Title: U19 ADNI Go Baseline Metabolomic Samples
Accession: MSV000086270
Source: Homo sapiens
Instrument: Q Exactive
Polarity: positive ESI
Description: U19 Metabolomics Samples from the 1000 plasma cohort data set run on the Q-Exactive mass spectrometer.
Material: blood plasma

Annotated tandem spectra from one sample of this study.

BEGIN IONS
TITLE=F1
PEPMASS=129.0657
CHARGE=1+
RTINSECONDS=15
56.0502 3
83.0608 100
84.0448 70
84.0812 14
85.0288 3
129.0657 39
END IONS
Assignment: The ion is C5H9N2O2+.
Peaks:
  83.0608 = C4H7N2+
  84.0448 = C4H6NO+
  129.0657 = C5H9N2O2+ (precursor)
Chance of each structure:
  30% Glutamine, NC(=O)CCC(N)C(=O)O as [M+H-H2O]+
  17% 2-Amino-4-cyanobutanoic acid, N#CCCC(N)C(=O)O as [M+H]+
  6% 5-amino-3,4-dihydro-2H-pyrrole-2-carboxylic acid, NC1=NC(C(=O)O)CC1 as [M+H]+
  47% none of these

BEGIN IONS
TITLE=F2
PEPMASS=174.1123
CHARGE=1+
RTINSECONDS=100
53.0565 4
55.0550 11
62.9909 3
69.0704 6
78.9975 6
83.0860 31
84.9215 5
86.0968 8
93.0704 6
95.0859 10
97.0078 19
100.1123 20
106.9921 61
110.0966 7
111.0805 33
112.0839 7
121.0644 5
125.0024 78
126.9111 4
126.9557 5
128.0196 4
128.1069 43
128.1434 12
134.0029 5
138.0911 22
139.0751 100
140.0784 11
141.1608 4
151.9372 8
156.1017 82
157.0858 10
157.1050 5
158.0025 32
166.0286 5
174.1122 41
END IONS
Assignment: The ion is C8H16NO3+.
Peaks:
  55.0550 = C4H7+
  69.0704 = C5H9+
  83.0860 = C6H11+
  86.0968 = C5H12N+
  93.0704 = C7H9+
  95.0859 = C7H11+
  100.1123 = C6H14N+
  110.0966 = C7H12N+
  111.0805 = C7H11O+
  121.0644 = C8H9O+
  128.1069 = C7H14NO+
  138.0911 = C8H12NO+
  139.0751 = C8H11O2+
  156.1017 = C8H14NO2+
  157.0858 = C8H13O3+
  174.1122 = C8H16NO3+ (precursor)

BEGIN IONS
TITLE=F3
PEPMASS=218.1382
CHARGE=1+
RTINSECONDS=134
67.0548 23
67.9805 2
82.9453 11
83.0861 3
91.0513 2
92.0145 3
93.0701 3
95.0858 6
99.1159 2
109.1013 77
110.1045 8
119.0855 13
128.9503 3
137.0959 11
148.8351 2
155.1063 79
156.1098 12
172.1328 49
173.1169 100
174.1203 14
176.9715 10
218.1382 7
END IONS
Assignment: The ion is C10H20NO4+.
Peaks:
  67.0548 = C5H7+
  95.0858 = C7H11+
  109.1013 = C8H13+
  119.0855 = C9H11+
  137.0959 = C9H13O+
  155.1063 = C9H15O2+
  172.1328 = C9H18NO2+
  173.1169 = C9H17O3+
  218.1382 = C10H20NO4+ (precursor)

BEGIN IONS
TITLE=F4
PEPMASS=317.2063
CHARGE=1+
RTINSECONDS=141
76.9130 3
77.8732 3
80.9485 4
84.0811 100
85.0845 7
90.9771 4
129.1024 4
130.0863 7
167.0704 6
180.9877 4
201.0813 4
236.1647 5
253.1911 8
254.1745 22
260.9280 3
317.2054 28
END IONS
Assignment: Ion C15H29N2O5+, likely [M+H]+ of C15H28N2O5; structure open. Likely class: Carboxylic acids and derivatives.
Peaks:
  84.0811 = C5H10N+
  130.0863 = C6H12NO2+
  167.0704 = C9H11O3+
  236.1647 = C14H22NO2+
  253.1911 = C14H25N2O2+
  254.1745 = C14H24NO3+
  317.2054 = C15H29N2O5+ (precursor)
Chance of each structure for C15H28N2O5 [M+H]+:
  34% 9-[[(5S)-5-amino-5-carboxypentyl]amino]-9-oxononanoic acid, NC(CCCCNC(=O)CCCCCCCC(=O)O)C(=O)O
  13% 9-[[(1S)-5-amino-1-carboxypentyl]amino]-9-oxononanoic acid, NCCCCC(NC(=O)CCCCCCCC(=O)O)C(=O)O (in silico)
  53% none of these

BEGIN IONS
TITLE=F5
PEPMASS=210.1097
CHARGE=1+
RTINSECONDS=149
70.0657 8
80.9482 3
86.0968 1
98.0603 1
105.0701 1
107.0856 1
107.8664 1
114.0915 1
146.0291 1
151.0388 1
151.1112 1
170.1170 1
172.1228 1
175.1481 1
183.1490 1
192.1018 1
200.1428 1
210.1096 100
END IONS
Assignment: The ion is C9H17NNaO3+. This ion alone may not settle the call.
Peaks:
  70.0657 = C4H8N+
  86.0968 = C5H12N+
  98.0603 = C5H8NO+
  105.0701 = C8H9+
  107.0856 = C8H11+
  114.0915 = C6H12NO+
  170.1170 = C9H16NO2+
  210.1096 = C9H17NNaO3+ (precursor)

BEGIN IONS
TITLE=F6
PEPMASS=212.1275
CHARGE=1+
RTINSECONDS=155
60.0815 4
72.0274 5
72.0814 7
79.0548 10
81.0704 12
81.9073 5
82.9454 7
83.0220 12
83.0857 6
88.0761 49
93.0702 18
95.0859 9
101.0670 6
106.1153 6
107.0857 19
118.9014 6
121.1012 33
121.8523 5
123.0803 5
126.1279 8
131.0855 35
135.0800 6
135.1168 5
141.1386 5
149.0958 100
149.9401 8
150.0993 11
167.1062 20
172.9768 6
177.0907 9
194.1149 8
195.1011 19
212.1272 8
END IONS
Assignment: Best ion formula, uncertain: C11H18NO3+. This ion alone may not settle the call.
Peaks:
  60.0815 = C3H10N+
  72.0814 = C4H10N+
  79.0548 = C6H7+
  81.0704 = C6H9+
  83.0857 = C6H11+
  88.0761 = C4H10NO+
  93.0702 = C7H9+
  95.0859 = C7H11+
  107.0857 = C8H11+
  121.1012 = C9H13+
  123.0803 = C8H11O+
  126.1279 = C8H16N+
  131.0855 = C10H11+
  135.0800 = C9H11O+
  135.1168 = C10H15+
  149.0958 = C10H13O+
  167.1062 = C10H15O2+
  177.0907 = C11H13O2+
  195.1011 = C11H15O3+
  212.1272 = C11H18NO3+ (precursor)

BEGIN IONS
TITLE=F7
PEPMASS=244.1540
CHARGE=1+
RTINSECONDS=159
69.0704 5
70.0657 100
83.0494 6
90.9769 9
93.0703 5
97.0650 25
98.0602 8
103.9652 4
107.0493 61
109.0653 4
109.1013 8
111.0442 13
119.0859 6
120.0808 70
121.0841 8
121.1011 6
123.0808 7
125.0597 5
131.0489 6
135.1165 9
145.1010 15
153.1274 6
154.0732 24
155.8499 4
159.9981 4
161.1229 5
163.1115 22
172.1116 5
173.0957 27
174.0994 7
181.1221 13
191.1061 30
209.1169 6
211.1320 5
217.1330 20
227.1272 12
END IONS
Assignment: The ion is C12H22NO4+.
Peaks:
  69.0704 = C5H9+
  83.0494 = C5H7O+
  93.0703 = C7H9+
  97.0650 = C6H9O+
  107.0493 = C7H7O+
  109.0653 = C7H9O+
  109.1013 = C8H13+
  111.0442 = C6H7O2+
  119.0859 = C9H11+
  121.1011 = C9H13+
  123.0808 = C8H11O+
  125.0597 = C7H9O2+
  131.0489 = C9H7O+
  135.1165 = C10H15+
  145.1010 = C11H13+
  153.1274 = C10H17O+
  163.1115 = C11H15O+
  172.1116 = C12H14N+
  173.0957 = C12H13O+
  181.1221 = C11H17O2+
  191.1061 = C12H15O2+
  209.1169 = C12H17O3+
  227.1272 = C12H19O4+

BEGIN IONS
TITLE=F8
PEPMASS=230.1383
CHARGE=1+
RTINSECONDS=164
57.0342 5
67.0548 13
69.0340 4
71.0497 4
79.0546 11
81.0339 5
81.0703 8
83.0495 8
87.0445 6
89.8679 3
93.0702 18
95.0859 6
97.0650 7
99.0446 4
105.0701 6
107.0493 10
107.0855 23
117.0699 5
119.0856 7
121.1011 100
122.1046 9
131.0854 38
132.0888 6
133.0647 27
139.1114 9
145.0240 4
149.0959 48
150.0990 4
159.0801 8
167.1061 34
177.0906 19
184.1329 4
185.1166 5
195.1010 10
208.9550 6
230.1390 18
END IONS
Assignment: The ion is C11H20NO4+.
Peaks:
  57.0342 = C3H5O+
  67.0548 = C5H7+
  71.0497 = C4H7O+
  79.0546 = C6H7+
  81.0339 = C5H5O+
  81.0703 = C6H9+
  83.0495 = C5H7O+
  87.0445 = C4H7O2+
  93.0702 = C7H9+
  95.0859 = C7H11+
  97.0650 = C6H9O+
  99.0446 = C5H7O2+
  105.0701 = C8H9+
  107.0493 = C7H7O+
  107.0855 = C8H11+
  117.0699 = C9H9+
  119.0856 = C9H11+
  121.1011 = C9H13+
  131.0854 = C10H11+
  133.0647 = C9H9O+
  139.1114 = C9H15O+
  149.0959 = C10H13O+
  159.0801 = C11H11O+
  167.1061 = C10H15O2+
  177.0906 = C11H13O2+
  184.1329 = C10H18NO2+
  185.1166 = C10H17O3+
  195.1010 = C11H15O3+
  230.1390 = C11H20NO4+ (precursor)

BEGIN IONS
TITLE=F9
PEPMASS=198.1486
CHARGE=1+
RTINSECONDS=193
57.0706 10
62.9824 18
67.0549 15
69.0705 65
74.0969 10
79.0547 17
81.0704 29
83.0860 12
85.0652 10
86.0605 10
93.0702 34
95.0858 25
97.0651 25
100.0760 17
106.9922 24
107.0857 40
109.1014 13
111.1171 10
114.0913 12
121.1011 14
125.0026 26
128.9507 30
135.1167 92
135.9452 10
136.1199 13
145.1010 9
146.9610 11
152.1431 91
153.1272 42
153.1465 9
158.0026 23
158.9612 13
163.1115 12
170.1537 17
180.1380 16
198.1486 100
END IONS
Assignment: The ion is C11H20NO2+.
Peaks:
  57.0706 = C4H9+
  67.0549 = C5H7+
  69.0705 = C5H9+
  74.0969 = C4H12N+
  79.0547 = C6H7+
  81.0704 = C6H9+
  83.0860 = C6H11+
  85.0652 = C5H9O+
  86.0605 = C4H8NO+
  93.0702 = C7H9+
  95.0858 = C7H11+
  97.0651 = C6H9O+
  100.0760 = C5H10NO+
  107.0857 = C8H11+
  109.1014 = C8H13+
  111.1171 = C8H15+
  114.0913 = C6H12NO+
  121.1011 = C9H13+
  135.1167 = C10H15+
  145.1010 = C11H13+
  152.1431 = C10H18N+
  153.1272 = C10H17O+
  163.1115 = C11H15O+
  170.1537 = C10H20NO+
  180.1380 = C11H18NO+
  198.1486 = C11H20NO2+ (precursor)

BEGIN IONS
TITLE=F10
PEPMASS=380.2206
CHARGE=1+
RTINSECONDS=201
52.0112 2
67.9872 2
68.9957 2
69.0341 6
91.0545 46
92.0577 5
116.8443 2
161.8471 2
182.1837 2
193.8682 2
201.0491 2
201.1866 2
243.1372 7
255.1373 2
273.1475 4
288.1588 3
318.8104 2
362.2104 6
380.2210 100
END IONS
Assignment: The ion is C24H30NO3+.
Peaks:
  69.0341 = C4H5O+
  91.0545 = C7H7+
  243.1372 = C16H19O2+
  255.1373 = C17H19O2+
  288.1588 = C17H22NO3+
  380.2210 = C24H30NO3+ (precursor)

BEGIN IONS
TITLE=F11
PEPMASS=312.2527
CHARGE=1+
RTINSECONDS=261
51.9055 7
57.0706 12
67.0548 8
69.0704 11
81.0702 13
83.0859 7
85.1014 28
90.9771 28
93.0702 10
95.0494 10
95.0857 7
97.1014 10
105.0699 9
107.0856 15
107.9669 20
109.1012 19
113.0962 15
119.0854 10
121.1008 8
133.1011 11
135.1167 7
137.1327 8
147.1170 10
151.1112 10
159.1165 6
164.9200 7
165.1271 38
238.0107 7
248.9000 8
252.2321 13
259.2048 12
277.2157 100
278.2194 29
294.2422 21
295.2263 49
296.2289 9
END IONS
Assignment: The ion is C18H34NO3+.
Peaks:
  57.0706 = C4H9+
  67.0548 = C5H7+
  69.0704 = C5H9+
  81.0702 = C6H9+
  83.0859 = C6H11+
  85.1014 = C6H13+
  93.0702 = C7H9+
  95.0494 = C6H7O+
  95.0857 = C7H11+
  97.1014 = C7H13+
  105.0699 = C8H9+
  107.0856 = C8H11+
  109.1012 = C8H13+
  113.0962 = C7H13O+
  119.0854 = C9H11+
  121.1008 = C9H13+
  133.1011 = C10H13+
  135.1167 = C10H15+
  137.1327 = C10H17+
  147.1170 = C11H15+
  151.1112 = C10H15O+
  159.1165 = C12H15+
  165.1271 = C11H17O+
  252.2321 = C16H30NO+
  259.2048 = C18H27O+
  277.2157 = C18H29O2+
  294.2422 = C18H32NO2+
  295.2263 = C18H31O3+
